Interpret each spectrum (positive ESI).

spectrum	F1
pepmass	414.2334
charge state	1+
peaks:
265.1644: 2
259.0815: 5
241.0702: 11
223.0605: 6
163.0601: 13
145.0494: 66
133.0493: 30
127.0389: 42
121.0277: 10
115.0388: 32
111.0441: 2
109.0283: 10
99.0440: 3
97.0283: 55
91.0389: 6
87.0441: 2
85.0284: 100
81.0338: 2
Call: Ion C17H36NO10+, likely [M+NH4]+ of C17H32O10; structure open. Likely class: Fatty Acyls. Confidence 1.00. tR 2.3 min.
Candidates for C17H32O10 [M+NH4]+, with the chance of each: hexyl 6-O-pentopyranosylhexopyranoside, CCCCCCOC1OC(COC2OCC(O)C(O)C2O)C(O)C(O)C1O, p=42%; 1-Hexanol arabinosylglucoside, CCCCCCOC1OC(COC2OC(CO)C(O)C2O)C(O)C(O)C1O, p=9%; none of these, p=49%
Assigned peaks: 85.0284: C4H5O2+; 91.0389: C3H7O3+; 97.0283: C5H5O2+; 109.0283: C6H5O2+; 115.0388: C5H7O3+; 121.0277: C7H5O2+; 127.0389: C6H7O3+; 133.0493: C5H9O4+; 145.0494: C6H9O4+; 163.0601: C6H11O5+; 223.0605: C11H11O5+

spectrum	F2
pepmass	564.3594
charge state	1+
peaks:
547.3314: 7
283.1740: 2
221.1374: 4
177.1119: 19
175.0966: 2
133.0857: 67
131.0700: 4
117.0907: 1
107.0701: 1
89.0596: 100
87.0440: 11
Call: C24H50O13, seen as [M+NH4]+. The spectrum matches dodecaethylene glycol, OCCOCCOCCOCCOCCOCCOCCOCCOCCOCCOCCOCCO (MSI level 2). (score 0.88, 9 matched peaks). tR 2.4 min.
Assigned peaks: 87.0440: C4H7O2+; 89.0596: C4H9O2+; 117.0907: C6H13O2+; 131.0700: C6H11O3+; 133.0857: C6H13O3+; 175.0966: C8H15O4+; 177.1119: C8H17O4+; 221.1374: C10H21O5+; 547.3314: C24H51O13+ (NH3 lost)

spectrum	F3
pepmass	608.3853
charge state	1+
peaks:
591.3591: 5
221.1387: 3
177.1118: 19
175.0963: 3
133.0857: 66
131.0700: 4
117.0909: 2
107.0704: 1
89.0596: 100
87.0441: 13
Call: Formula C26H54O14, ion [M+NH4]+. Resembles HO-PEG13-OH (OCCOCCOCCOCCOCCOCCOCCOCCOCCOCCOCCOCCOCCO) but not peak for peak; possibly an isomer. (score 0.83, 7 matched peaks). tR 2.4 min.
Assigned peaks: 87.0441: C4H7O2+; 89.0596: C4H9O2+; 117.0909: C6H13O2+; 133.0857: C6H13O3+; 177.1118: C8H17O4+; 221.1387: C10H21O5+

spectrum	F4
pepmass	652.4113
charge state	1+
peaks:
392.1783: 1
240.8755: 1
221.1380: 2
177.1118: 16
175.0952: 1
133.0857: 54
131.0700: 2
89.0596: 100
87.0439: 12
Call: C28H58O15, [M+NH4]+: HO-PEG14-OH or an isomer (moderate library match). OCCOCCOCCOCCOCCOCCOCCOCCOCCOCCOCCOCCOCCOCCO. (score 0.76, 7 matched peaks). tR 2.5 min.
Assigned peaks: 87.0439: C4H7O2+; 89.0596: C4H9O2+; 131.0700: C6H11O3+; 133.0857: C6H13O3+; 177.1118: C8H17O4+; 221.1380: C10H21O5+

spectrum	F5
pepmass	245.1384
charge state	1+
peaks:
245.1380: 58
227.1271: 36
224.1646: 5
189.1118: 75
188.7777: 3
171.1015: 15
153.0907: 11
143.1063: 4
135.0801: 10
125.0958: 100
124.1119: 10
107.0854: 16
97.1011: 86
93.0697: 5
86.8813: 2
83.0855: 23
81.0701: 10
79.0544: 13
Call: The ion is C12H21O5+. Confidence 0.99. tR 2.6 min.
Assigned peaks: 79.0544: C6H7+; 81.0701: C6H9+; 83.0855: C6H11+; 93.0697: C7H9+; 97.1011: C7H13+; 107.0854: C8H11+; 125.0958: C8H13O+; 135.0801: C9H11O+; 153.0907: C9H13O2+ (C3H8O3 lost); 171.1015: C9H15O3+ (C3H6O2 lost); 189.1118: C9H17O4+ (C3H4O lost); 227.1271: C12H19O4+ (H2O lost); 245.1380: C12H21O5+ (precursor)

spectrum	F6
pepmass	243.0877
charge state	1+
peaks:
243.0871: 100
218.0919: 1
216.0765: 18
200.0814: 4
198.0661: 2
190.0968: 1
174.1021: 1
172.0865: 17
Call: lumichrome, C12H10N4O2, [M+H]+, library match (level 2). SMILES c12nc3cc(C)c(C)cc3nc1nc(O)nc2O. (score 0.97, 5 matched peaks). tR 2.7 min.
Assigned peaks: 172.0865: C10H10N3+ (C2HNO2 lost); 198.0661: C11H8N3O+ (CH3NO lost); 200.0814: C11H10N3O+ (HNCO lost); 216.0765: C11H10N3O2+ (HCN lost); 243.0871: C12H11N4O2+ (precursor)

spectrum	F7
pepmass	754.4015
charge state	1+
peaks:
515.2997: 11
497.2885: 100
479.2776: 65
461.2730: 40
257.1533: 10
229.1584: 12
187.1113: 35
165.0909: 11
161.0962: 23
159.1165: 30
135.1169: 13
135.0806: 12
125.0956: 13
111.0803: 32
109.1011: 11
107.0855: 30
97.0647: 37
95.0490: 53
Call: Best ion formula, uncertain: C38H60NO14+. Confidence 0.76. tR 2.8 min.
Assigned peaks: 95.0490: C6H7O+; 97.0647: C6H9O+; 107.0855: C8H11+; 109.1011: C8H13+; 111.0803: C7H11O+; 125.0956: C8H13O+; 135.0806: C9H11O+; 135.1169: C10H15+; 159.1165: C12H15+; 161.0962: C11H13O+; 165.0909: C10H13O2+; 187.1113: C13H15O+; 229.1584: C16H21O+; 257.1533: C17H21O2+; 461.2730: C23H41O9+; 497.2885: C30H41O6+; 515.2997: C30H43O7+

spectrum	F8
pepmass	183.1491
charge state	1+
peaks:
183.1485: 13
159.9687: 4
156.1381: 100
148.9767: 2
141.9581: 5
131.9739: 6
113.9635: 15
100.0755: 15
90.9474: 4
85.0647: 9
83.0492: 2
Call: Ion C10H19N2O+, likely [M+H]+ of C10H18N2O; structure open. Confidence 0.94. tR 2.8 min.
Assigned peaks: 85.0647: C5H9O+ (C5H10N2 lost); 100.0755: C5H10NO+ (C5H9N lost); 156.1381: C9H18NO+ (HCN lost); 183.1485: C10H19N2O+ (precursor)

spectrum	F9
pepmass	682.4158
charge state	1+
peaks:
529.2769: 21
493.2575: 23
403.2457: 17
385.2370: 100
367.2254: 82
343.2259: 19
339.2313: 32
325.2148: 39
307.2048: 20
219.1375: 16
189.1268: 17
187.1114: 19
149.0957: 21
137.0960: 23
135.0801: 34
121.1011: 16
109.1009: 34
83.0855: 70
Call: Ion C36H60NO11+, likely [M+NH4]+ of C36H56O11; structure open. Likely class: Steroids and steroid derivatives. Confidence 0.95. tR 2.9 min.
Assigned peaks: 83.0855: C6H11+; 109.1009: C8H13+; 121.1011: C9H13+; 135.0801: C9H11O+; 137.0960: C9H13O+; 149.0957: C10H13O+; 187.1114: C13H15O+; 189.1268: C13H17O+; 219.1375: C14H19O2+; 307.2048: C22H27O+; 325.2148: C22H29O2+; 339.2313: C23H31O2+; 343.2259: C22H31O3+; 367.2254: C24H31O3+; 385.2370: C24H33O4+; 403.2457: C24H35O5+

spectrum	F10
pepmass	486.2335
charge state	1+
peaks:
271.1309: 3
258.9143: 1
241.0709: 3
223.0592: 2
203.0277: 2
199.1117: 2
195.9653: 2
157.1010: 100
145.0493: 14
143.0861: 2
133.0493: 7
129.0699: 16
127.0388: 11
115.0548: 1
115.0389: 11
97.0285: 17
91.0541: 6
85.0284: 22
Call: Ion C23H36NO10+, likely [M+NH4]+ of C23H32O10; structure open. Likely class: Fatty Acyls. Confidence 0.95. tR 3.0 min.
Assigned peaks: 85.0284: C4H5O2+; 91.0541: C7H7+; 97.0285: C5H5O2+; 115.0389: C5H7O3+; 127.0388: C6H7O3+; 129.0699: C10H9+; 133.0493: C5H9O4+; 145.0493: C6H9O4+; 157.1010: C12H13+

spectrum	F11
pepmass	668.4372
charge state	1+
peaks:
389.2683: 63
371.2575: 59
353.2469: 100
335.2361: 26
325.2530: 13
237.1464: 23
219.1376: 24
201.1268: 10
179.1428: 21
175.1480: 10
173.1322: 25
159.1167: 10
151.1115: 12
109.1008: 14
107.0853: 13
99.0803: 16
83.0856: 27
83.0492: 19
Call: Ion C36H62NO10+, likely [M+NH4]+ of C36H58O10; structure open. Likely class: Steroids and steroid derivatives. Confidence 0.90. tR 3.0 min.
Assigned peaks: 83.0492: C5H7O+; 83.0856: C6H11+; 99.0803: C6H11O+; 107.0853: C8H11+; 109.1008: C8H13+; 151.1115: C10H15O+; 159.1167: C12H15+; 173.1322: C13H17+; 175.1480: C13H19+; 179.1428: C12H19O+; 201.1268: C14H17O+; 219.1376: C14H19O2+; 325.2530: C23H33O+; 335.2361: C24H31O+; 353.2469: C24H33O2+; 371.2575: C24H35O3+; 389.2683: C24H37O4+

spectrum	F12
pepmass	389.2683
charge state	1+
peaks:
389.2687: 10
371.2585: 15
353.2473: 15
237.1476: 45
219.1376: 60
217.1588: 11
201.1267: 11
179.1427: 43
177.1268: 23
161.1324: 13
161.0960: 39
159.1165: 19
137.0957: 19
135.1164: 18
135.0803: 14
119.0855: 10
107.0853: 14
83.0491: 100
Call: The ion is C24H37O4+. Confidence 0.99. tR 3.0 min.
Assigned peaks: 83.0491: C5H7O+; 107.0853: C8H11+; 119.0855: C9H11+; 135.0803: C9H11O+; 135.1164: C10H15+; 137.0957: C9H13O+; 159.1165: C12H15+; 161.0960: C11H13O+; 161.1324: C12H17+; 177.1268: C12H17O+; 179.1427: C12H19O+; 201.1267: C14H17O+; 217.1588: C15H21O+; 219.1376: C14H19O2+; 237.1476: C14H21O3+; 353.2473: C24H33O2+ (2 H2O lost); 371.2585: C24H35O3+ (H2O lost); 389.2687: C24H37O4+ (precursor)

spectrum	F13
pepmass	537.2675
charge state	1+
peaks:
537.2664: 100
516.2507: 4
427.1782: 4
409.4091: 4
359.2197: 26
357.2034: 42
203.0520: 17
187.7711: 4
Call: Ion C26H42NaO10+, likely [M+Na]+ of C26H42O10; structure open. Confidence 0.94. tR 3.0 min.
Assigned peaks: 203.0520: C6H12NaO6+; 357.2034: C20H30NaO4+; 537.2664: C26H42NaO10+ (precursor)

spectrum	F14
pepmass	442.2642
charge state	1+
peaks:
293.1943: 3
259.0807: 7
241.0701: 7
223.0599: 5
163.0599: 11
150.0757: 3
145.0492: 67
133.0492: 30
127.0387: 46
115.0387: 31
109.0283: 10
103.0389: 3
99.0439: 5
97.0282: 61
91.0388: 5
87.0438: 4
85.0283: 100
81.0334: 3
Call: [M+NH4]+ of 2-octoxy-6-[[(2S,3R,4S,5R)-3,4,5-trihydroxyoxan-2-yl]oxymethyl]oxane-3,4,5-triol (C19H36O10); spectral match. CCCCCCCCOC1OC(COC2OCC(O)C(O)C2O)C(O)C(O)C1O No standard was run, so an isomer is possible. (Lipids and lipid-like molecules / Fatty Acyls). tR 3.1 min.
Assigned peaks: 85.0283: C4H5O2+; 87.0438: C4H7O2+; 91.0388: C3H7O3+; 97.0282: C5H5O2+; 99.0439: C5H7O2+; 103.0389: C4H7O3+; 109.0283: C6H5O2+; 115.0387: C5H7O3+; 127.0387: C6H7O3+; 133.0492: C5H9O4+; 145.0492: C6H9O4+; 150.0757: C5H12NO4+; 163.0599: C6H11O5+; 223.0599: C11H11O5+; 241.0701: C11H13O6+; 293.1943: C14H29O6+

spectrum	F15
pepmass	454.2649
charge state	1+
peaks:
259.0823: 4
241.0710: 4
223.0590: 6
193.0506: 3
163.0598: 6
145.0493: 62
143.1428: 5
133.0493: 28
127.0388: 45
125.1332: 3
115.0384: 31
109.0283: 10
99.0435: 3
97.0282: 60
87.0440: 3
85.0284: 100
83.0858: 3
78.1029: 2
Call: Ion C20H40NO10+, likely [M+NH4]+ of C20H36O10; structure open. Confidence 0.99. tR 3.2 min.
Assigned peaks: 85.0284: C4H5O2+; 97.0282: C5H5O2+; 109.0283: C6H5O2+; 115.0384: C5H7O3+; 127.0388: C6H7O3+; 133.0493: C5H9O4+; 143.1428: C9H19O+; 145.0493: C6H9O4+; 163.0598: C6H11O5+; 223.0590: C11H11O5+

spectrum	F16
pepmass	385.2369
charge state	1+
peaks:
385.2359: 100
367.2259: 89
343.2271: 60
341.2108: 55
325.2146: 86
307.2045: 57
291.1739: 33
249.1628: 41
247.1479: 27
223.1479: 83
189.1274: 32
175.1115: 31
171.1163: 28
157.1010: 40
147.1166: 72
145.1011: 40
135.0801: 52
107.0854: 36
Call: The ion is C24H33O4+. Likely class: Steroids and steroid derivatives. May be an in-source fragment. Confidence 1.00. tR 3.2 min.
Assigned peaks: 107.0854: C8H11+; 135.0801: C9H11O+; 145.1011: C11H13+; 147.1166: C11H15+; 157.1010: C12H13+; 171.1163: C13H15+; 175.1115: C12H15O+; 189.1274: C13H17O+; 223.1479: C17H19+; 249.1628: C19H21+; 291.1739: C21H23O+ (C3H10O3 lost); 307.2045: C22H27O+ (C2H6O3 lost); 325.2146: C22H29O2+ (C2H4O2 lost); 341.2108: C22H29O3+ (C2H4O lost); 343.2271: C22H31O3+ (C2H2O lost); 367.2259: C24H31O3+ (H2O lost); 385.2359: C24H33O4+ (precursor)

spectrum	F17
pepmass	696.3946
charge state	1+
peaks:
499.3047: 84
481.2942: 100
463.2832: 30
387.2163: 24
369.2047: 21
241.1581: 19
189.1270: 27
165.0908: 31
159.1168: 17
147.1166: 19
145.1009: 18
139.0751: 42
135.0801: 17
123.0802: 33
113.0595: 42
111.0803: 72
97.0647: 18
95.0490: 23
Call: Level 3: C36H54O12 | [M+NH4]+ | arvenin III or isomer | C(=O)(C=CC(C)(C)O)C(C)(O)C1C(O)CC2(C)C3CC=C4C(CC(OC5OC(CO)C(O)C(O)C5O)C(=O)C4(C)C)C3(C)C(=O)CC12C. tR 3.2 min.
Assigned peaks: 95.0490: C6H7O+; 97.0647: C6H9O+; 111.0803: C7H11O+; 113.0595: C6H9O2+; 123.0802: C8H11O+; 135.0801: C9H11O+; 139.0751: C8H11O2+; 145.1009: C11H13+; 147.1166: C11H15+; 159.1168: C12H15+; 189.1270: C13H17O+; 241.1581: C17H21O+; 369.2047: C23H29O4+; 387.2163: C23H31O5+; 499.3047: C30H43O6+

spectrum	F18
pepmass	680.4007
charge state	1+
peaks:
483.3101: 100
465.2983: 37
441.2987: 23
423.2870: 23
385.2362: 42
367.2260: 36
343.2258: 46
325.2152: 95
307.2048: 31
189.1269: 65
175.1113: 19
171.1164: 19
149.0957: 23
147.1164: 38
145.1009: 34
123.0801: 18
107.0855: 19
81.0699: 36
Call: Ion C36H58NO11+, likely [M+NH4]+ of C36H54O11; structure open. Likely class: Steroids and steroid derivatives. Confidence 0.94. tR 3.3 min.
Assigned peaks: 81.0699: C6H9+; 107.0855: C8H11+; 123.0801: C8H11O+; 145.1009: C11H13+; 147.1164: C11H15+; 149.0957: C10H13O+; 171.1164: C13H15+; 175.1113: C12H15O+; 189.1269: C13H17O+; 307.2048: C22H27O+; 325.2152: C22H29O2+; 343.2258: C22H31O3+; 367.2260: C24H31O3+; 385.2362: C24H33O4+; 423.2870: C28H39O3+; 441.2987: C28H41O4+; 483.3101: C30H43O5+

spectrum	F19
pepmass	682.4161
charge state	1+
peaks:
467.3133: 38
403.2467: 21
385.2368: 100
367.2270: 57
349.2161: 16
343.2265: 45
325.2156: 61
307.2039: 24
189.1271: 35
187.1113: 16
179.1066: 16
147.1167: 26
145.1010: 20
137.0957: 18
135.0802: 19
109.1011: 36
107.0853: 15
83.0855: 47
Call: Ion C36H60NO11+, likely [M+NH4]+ of C36H56O11; structure open. Likely class: Steroids and steroid derivatives. Confidence 0.99. tR 3.3 min.
Assigned peaks: 83.0855: C6H11+; 107.0853: C8H11+; 109.1011: C8H13+; 135.0802: C9H11O+; 137.0957: C9H13O+; 145.1010: C11H13+; 147.1167: C11H15+; 179.1066: C11H15O2+; 187.1113: C13H15O+; 189.1271: C13H17O+; 307.2039: C22H27O+; 325.2156: C22H29O2+; 343.2265: C22H31O3+; 349.2161: C24H29O2+; 367.2270: C24H31O3+; 385.2368: C24H33O4+; 403.2467: C24H35O5+

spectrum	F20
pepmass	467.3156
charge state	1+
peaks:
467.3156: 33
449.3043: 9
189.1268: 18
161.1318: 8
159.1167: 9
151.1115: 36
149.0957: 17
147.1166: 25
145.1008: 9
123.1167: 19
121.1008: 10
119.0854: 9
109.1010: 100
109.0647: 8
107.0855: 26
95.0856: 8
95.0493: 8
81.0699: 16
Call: The ion is C30H43O4+. Confidence 0.97. tR 3.4 min.
Assigned peaks: 81.0699: C6H9+; 95.0493: C6H7O+; 95.0856: C7H11+; 107.0855: C8H11+; 109.0647: C7H9O+; 109.1010: C8H13+; 119.0854: C9H11+; 121.1008: C9H13+; 123.1167: C9H15+; 145.1008: C11H13+; 147.1166: C11H15+; 149.0957: C10H13O+; 151.1115: C10H15O+; 159.1167: C12H15+; 161.1318: C12H17+; 189.1268: C13H17O+; 449.3043: C30H41O3+ (H2O lost); 467.3156: C30H43O4+ (precursor)

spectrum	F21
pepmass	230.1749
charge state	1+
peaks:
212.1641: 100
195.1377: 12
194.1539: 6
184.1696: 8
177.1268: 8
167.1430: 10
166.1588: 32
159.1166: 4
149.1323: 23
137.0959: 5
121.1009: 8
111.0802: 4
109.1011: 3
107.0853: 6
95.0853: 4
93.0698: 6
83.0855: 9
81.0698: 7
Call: Ion C12H24NO3+, likely [M+H]+ of C12H23NO3; structure open. Confidence 0.98. tR 3.4 min.
Candidates for C12H23NO3 [M+H]+, with the chance of each: 12-amino-12-oxododecanoic acid, NC(=O)CCCCCCCCCCC(=O)O (in silico), p=21%; none of these, p=79%
Assigned peaks: 81.0698: C6H9+; 83.0855: C6H11+; 93.0698: C7H9+; 107.0853: C8H11+; 121.1009: C9H13+; 137.0959: C9H13O+ (C3H11NO2 lost); 149.1323: C11H17+ (CH7NO3 lost); 159.1166: C12H15+ (H9NO3 lost); 166.1588: C11H20N+ (CH2O2 + H2O lost); 167.1430: C11H19O+ (CH5NO2 lost); 177.1268: C12H17O+ (2 H2O + NH3 lost); 184.1696: C11H22NO+ (CH2O2 lost); 194.1539: C12H20NO+ (2 H2O lost); 195.1377: C12H19O2+ (H2O + NH3 lost); 212.1641: C12H22NO2+ (H2O lost)

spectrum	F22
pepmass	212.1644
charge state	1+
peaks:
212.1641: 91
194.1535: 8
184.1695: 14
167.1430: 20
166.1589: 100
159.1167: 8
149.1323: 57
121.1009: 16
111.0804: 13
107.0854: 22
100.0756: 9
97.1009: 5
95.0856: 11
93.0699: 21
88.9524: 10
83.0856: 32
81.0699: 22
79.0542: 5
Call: The ion is C12H22NO2+. Confidence 1.00. tR 3.4 min.
Assigned peaks: 79.0542: C6H7+; 81.0699: C6H9+; 83.0856: C6H11+; 93.0699: C7H9+; 95.0856: C7H11+; 97.1009: C7H13+; 100.0756: C5H10NO+; 107.0854: C8H11+; 111.0804: C7H11O+; 121.1009: C9H13+ (C3H9NO2 lost); 149.1323: C11H17+ (CH5NO2 lost); 159.1167: C12H15+ (2 H2O + NH3 lost); 166.1589: C11H20N+ (CH2O2 lost); 167.1430: C11H19O+ (CH3NO lost); 184.1695: C11H22NO+ (CO lost); 194.1535: C12H20NO+ (H2O lost); 212.1641: C12H22NO2+ (precursor)

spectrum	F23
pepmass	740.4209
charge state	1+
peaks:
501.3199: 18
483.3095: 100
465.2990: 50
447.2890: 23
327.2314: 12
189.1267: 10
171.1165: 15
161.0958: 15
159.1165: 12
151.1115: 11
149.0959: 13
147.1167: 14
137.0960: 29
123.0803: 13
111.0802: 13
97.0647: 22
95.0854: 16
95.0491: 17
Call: Ion C38H62NO13+, likely [M+NH4]+ of C38H58O13; structure open. Likely class: Steroids and steroid derivatives. Confidence 0.99. tR 3.4 min.
Candidates for C38H58O13 [M+NH4]+, with the chance of each: CC(=O)OC(C)(C)C=CC(=O)C(C)(O)C1C(O)CC2(C)C3CC=C4C(CC(OC5OC(CO)C(O)C(O)C5O)C(O)C4(C)C)C3(C)C(=O)CC12C, p=20%; none of these, p=80%
Assigned peaks: 95.0491: C6H7O+; 95.0854: C7H11+; 97.0647: C6H9O+; 111.0802: C7H11O+; 123.0803: C8H11O+; 137.0960: C9H13O+; 147.1167: C11H15+; 149.0959: C10H13O+; 151.1115: C10H15O+; 159.1165: C12H15+; 161.0958: C11H13O+; 171.1165: C13H15+; 189.1267: C13H17O+; 327.2314: C22H31O2+; 483.3095: C30H43O5+; 501.3199: C30H45O6+

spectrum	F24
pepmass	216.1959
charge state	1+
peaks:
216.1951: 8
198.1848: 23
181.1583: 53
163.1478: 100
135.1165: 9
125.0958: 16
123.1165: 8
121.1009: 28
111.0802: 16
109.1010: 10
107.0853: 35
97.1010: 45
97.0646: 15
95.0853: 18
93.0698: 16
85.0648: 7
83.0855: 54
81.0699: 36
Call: The ion is C12H26NO2+. Confidence 1.00. tR 3.4 min.
Assigned peaks: 81.0699: C6H9+; 83.0855: C6H11+; 85.0648: C5H9O+; 93.0698: C7H9+; 95.0853: C7H11+; 97.0646: C6H9O+; 97.1010: C7H13+; 107.0853: C8H11+; 109.1010: C8H13+; 111.0802: C7H11O+; 121.1009: C9H13+ (C3H13NO2 lost); 123.1165: C9H15+ (C3H11NO2 lost); 135.1165: C10H15+ (C2H11NO2 lost); 163.1478: C12H19+ (2 H2O + NH3 lost); 181.1583: C12H21O+ (H2O + NH3 lost); 198.1848: C12H24NO+ (H2O lost); 216.1951: C12H26NO2+ (precursor)

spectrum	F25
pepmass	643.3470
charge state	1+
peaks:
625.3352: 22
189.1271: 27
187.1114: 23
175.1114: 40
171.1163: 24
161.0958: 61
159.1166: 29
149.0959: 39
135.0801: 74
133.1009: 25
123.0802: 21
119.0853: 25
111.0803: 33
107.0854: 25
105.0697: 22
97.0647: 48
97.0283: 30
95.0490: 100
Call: The ion is C36H51O10+. Confidence 0.94. tR 3.4 min.
Assigned peaks: 95.0490: C6H7O+; 97.0283: C5H5O2+; 97.0647: C6H9O+; 105.0697: C8H9+; 107.0854: C8H11+; 111.0803: C7H11O+; 119.0853: C9H11+; 123.0802: C8H11O+; 133.1009: C10H13+; 135.0801: C9H11O+; 149.0959: C10H13O+; 159.1166: C12H15+; 161.0958: C11H13O+; 171.1163: C13H15+; 175.1114: C12H15O+; 187.1114: C13H15O+; 189.1271: C13H17O+; 625.3352: C36H49O9+ (H2O lost)

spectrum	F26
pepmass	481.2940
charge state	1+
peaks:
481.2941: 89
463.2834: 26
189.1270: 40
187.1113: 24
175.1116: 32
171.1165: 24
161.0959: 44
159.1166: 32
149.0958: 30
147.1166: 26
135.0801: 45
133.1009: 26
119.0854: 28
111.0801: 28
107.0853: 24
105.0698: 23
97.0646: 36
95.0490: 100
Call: The ion is C30H41O5+. Likely class: Steroids and steroid derivatives. May be an in-source fragment. Confidence 1.00. tR 3.5 min.
Assigned peaks: 95.0490: C6H7O+; 97.0646: C6H9O+; 105.0698: C8H9+; 107.0853: C8H11+; 111.0801: C7H11O+; 119.0854: C9H11+; 133.1009: C10H13+; 135.0801: C9H11O+; 147.1166: C11H15+; 149.0958: C10H13O+; 159.1166: C12H15+; 161.0959: C11H13O+; 171.1165: C13H15+; 175.1116: C12H15O+; 187.1113: C13H15O+; 189.1270: C13H17O+; 463.2834: C30H39O4+ (H2O lost); 481.2941: C30H41O5+ (precursor)

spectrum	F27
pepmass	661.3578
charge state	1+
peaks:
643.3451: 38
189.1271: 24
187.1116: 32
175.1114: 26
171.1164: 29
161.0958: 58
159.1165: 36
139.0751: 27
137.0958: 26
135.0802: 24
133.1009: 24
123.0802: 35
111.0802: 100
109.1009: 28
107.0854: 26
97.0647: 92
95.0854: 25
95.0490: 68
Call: Level 3: related to the [M+H-H2O]+ ion of 3-Epi-Isocucurbitacin D, CC(C)(O)C=CC(=O)C(C)(O)C1C(O)CC2(C)C3CC=C4C(CC(=O)C(O)C4(C)C)C3(C)C(=O)CC12C, with +C6H10O5 (+162.0528 Da). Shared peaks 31, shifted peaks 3. That gives C36H53O11+. Treat the relationship as a lead only. tR 3.5 min.
Assigned peaks: 95.0490: C6H7O+; 95.0854: C7H11+; 97.0647: C6H9O+; 107.0854: C8H11+; 109.1009: C8H13+; 111.0802: C7H11O+; 123.0802: C8H11O+; 133.1009: C10H13+; 135.0802: C9H11O+; 137.0958: C9H13O+; 139.0751: C8H11O2+; 159.1165: C12H15+; 161.0958: C11H13O+; 171.1164: C13H15+; 175.1114: C12H15O+; 187.1116: C13H15O+; 189.1271: C13H17O+; 643.3451: C36H51O10+ (H2O lost)

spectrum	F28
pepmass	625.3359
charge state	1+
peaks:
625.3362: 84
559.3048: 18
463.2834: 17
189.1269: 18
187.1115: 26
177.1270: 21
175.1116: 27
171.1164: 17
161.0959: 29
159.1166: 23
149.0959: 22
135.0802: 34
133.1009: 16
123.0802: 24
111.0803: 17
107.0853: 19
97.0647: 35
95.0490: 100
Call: The ion is C36H49O9+. Confidence 0.91. tR 3.5 min.
Assigned peaks: 95.0490: C6H7O+; 97.0647: C6H9O+; 107.0853: C8H11+; 111.0803: C7H11O+; 123.0802: C8H11O+; 133.1009: C10H13+; 135.0802: C9H11O+; 149.0959: C10H13O+; 159.1166: C12H15+; 161.0959: C11H13O+; 171.1164: C13H15+; 175.1116: C12H15O+; 177.1270: C12H17O+; 187.1115: C13H15O+; 189.1269: C13H17O+; 463.2834: C30H39O4+; 559.3048: C35H43O6+ (CH6O3 lost); 625.3362: C36H49O9+ (precursor)

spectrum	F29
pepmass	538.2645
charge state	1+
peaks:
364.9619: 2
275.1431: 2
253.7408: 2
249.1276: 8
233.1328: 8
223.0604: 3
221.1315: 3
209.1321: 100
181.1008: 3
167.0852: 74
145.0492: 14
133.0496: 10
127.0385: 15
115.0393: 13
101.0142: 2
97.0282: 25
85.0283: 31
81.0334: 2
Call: Ion C27H40NO10+, likely [M+NH4]+ of C27H36O10; structure open. Confidence 0.91. tR 3.6 min.
Assigned peaks: 85.0283: C4H5O2+; 97.0282: C5H5O2+; 115.0393: C5H7O3+; 127.0385: C6H7O3+; 133.0496: C5H9O4+; 145.0492: C6H9O4+; 167.0852: C13H11+; 209.1321: C16H17+; 233.1328: C18H17+; 249.1276: C18H17O+

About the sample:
Species: Cucumis melo
Instrument: Q Exactive
Sample: genotype: FZB42 bmyA mutant; treatment: Bacillus velezensis FZB42; material: root, end section; time: 5 days
Title: bacterized roots
MassIVE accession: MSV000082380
